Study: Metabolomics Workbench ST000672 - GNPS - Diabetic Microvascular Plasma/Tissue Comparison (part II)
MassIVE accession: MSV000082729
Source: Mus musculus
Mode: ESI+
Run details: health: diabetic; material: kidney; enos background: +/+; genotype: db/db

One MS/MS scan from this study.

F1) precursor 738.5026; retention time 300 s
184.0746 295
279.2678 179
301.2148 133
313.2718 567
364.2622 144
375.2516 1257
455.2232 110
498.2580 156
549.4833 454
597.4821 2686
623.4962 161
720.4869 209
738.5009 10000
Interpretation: Formula only (level 4): ion C41H73NO8P+; adduct uncertain.
Annotated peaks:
- 279.2678 = C19H35O+
- 301.2148 = C20H29O2+
- 313.2718 = C19H37O3+
- 375.2516 = C23H35O4+
- 738.5009 = C41H73NO8P+ (precursor)
